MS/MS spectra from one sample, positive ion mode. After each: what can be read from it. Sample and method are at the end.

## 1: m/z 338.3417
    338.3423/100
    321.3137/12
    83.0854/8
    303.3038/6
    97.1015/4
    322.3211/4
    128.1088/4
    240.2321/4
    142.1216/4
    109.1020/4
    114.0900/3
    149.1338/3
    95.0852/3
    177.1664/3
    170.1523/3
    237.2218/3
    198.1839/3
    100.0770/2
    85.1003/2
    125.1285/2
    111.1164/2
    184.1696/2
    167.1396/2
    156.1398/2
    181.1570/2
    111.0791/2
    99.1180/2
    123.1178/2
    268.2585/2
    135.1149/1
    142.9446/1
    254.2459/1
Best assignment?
C22H44NO+; most likely C22H43NO as [M+H]+. No structure assigned. Likely class: Fatty Acyls. (p = 0.95). Elutes at 8.4 min.
Peak formulas, by exact mass: 83.0854: C6H11+; 85.1003: C6H13+; 95.0852: C7H11+; 97.1015: C7H13+; 109.1020: C8H13+; 111.1164: C8H15+; 142.1216: C8H16NO+ (C14H28 lost); 184.1696: C11H22NO+ (C11H22 lost); 198.1839: C12H24NO+ (C10H20 lost); 237.2218: C16H29O+ (C6H15N lost); 240.2321: C15H30NO+ (C7H14 lost); 303.3038: C22H39+ (H2O + NH3 lost); 321.3137: C22H41O+ (NH3 lost); 338.3423: C22H44NO+ (precursor)

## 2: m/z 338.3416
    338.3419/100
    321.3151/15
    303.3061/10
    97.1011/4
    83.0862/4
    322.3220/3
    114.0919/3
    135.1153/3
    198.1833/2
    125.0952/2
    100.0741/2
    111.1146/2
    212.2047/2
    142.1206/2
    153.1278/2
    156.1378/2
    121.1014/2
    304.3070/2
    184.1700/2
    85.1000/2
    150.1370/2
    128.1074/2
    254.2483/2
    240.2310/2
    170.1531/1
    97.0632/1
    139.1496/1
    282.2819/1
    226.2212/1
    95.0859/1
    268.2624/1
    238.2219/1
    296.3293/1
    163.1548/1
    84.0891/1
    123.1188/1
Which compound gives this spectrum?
C22H44NO+; most likely C22H43NO as [M+H]+. No structure assigned. Likely class: Fatty Acyls. (p = 0.96). Elutes at 8.3 min.
Peak formulas, by exact mass: 83.0862: C6H11+; 95.0859: C7H11+; 97.1011: C7H13+; 114.0919: C6H12NO+; 121.1014: C9H13+; 125.0952: C8H13O+; 128.1074: C7H14NO+; 153.1278: C10H17O+ (C12H27N lost); 156.1378: C9H18NO+ (C13H26 lost); 170.1531: C10H20NO+ (C12H24 lost); 184.1700: C11H22NO+ (C11H22 lost); 240.2310: C15H30NO+ (C7H14 lost); 254.2483: C16H32NO+ (C6H12 lost); 268.2624: C17H34NO+ (C5H10 lost); 296.3293: C20H42N+ (C2H2O lost); 321.3151: C22H41O+ (NH3 lost); 338.3419: C22H44NO+ (precursor)

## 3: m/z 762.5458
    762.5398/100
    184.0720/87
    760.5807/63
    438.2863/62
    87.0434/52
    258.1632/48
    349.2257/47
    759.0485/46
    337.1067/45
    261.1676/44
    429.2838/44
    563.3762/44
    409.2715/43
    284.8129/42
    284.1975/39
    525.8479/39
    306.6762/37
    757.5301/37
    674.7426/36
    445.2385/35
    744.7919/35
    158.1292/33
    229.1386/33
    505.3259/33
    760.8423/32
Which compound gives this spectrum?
[M+H]+ of PC O-36:7, C44H76NO7P (rule-based lipid annotation). Elutes at 9.0 min.
Peak formulas, by exact mass: 87.0434: C4H7O2+; 184.0720: C9H12O4+•; 284.1975: C12H31NO4P+; 349.2257: C20H31NO4+•; 445.2385: C25H36NO4P+•; 505.3259: C26H50O7P+; 762.5398: C44H77NO7P+ (precursor)

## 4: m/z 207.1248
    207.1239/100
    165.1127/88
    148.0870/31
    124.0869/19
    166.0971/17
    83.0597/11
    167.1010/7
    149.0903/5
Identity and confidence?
C10H15N4O+; most likely C10H14N4O as [M+H]+. No structure assigned. (p = 0.81). Elutes at 9.5 min.
Peak formulas, by exact mass: 83.0597: C4H7N2+ (C6H8N2O lost); 124.0869: C6H10N3+ (C4H5NO lost); 148.0870: C8H10N3+ (C2H5NO lost); 165.1127: C8H13N4+ (C2H2O lost); 166.0971: C8H12N3O+ (C2H3N lost); 207.1239: C10H15N4O+ (precursor)

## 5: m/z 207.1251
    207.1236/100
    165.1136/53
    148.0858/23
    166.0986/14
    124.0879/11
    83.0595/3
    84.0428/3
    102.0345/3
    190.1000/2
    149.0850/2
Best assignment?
C10H15N4O+; most likely C10H14N4O as [M+H]+. No structure assigned. (p = 0.80). Elutes at 8.8 min.
Peak formulas, by exact mass: 83.0595: C4H7N2+ (C6H8N2O lost); 102.0345: C7H4N+ (C3H11N3O lost); 148.0858: C8H10N3+ (C2H5NO lost); 165.1136: C8H13N4+ (C2H2O lost); 207.1236: C10H15N4O+ (precursor)

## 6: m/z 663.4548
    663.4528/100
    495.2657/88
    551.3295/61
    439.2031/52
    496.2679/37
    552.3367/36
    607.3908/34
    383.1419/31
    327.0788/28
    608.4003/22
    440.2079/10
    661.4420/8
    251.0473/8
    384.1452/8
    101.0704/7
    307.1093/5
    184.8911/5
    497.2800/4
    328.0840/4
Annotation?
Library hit: Tris(2,4-di-tert-butylphenyl)phosphate; C42H63O4P; [M+H]+; c1c(C(C)(C)C)ccc(OP(=O)(Oc2ccc(C(C)(C)C)cc2C(C)(C)C)Oc2ccc(C(C)(C)C)cc2C(C)(C)C)c1C(C)(C)C. (Organic acids and derivatives / Organic phosphoric acids and derivatives). Elutes at 10.3 min.
Peak formulas, by exact mass: 383.1419: C22H24O4P+; 439.2031: C26H32O4P+; 495.2657: C30H40O4P+ (C12H24 lost); 551.3295: C34H48O4P+ (C8H16 lost); 552.3367: C34H49O4P+•; 607.3908: C38H56O4P+ (C4H8 lost); 608.4003: C38H57O4P+•; 663.4528: C42H64O4P+ (precursor)

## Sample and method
Acquired on: maXis
Run type: blank
Study: Danone fermentation study
Tags: fecal, fermentation, fermented foods
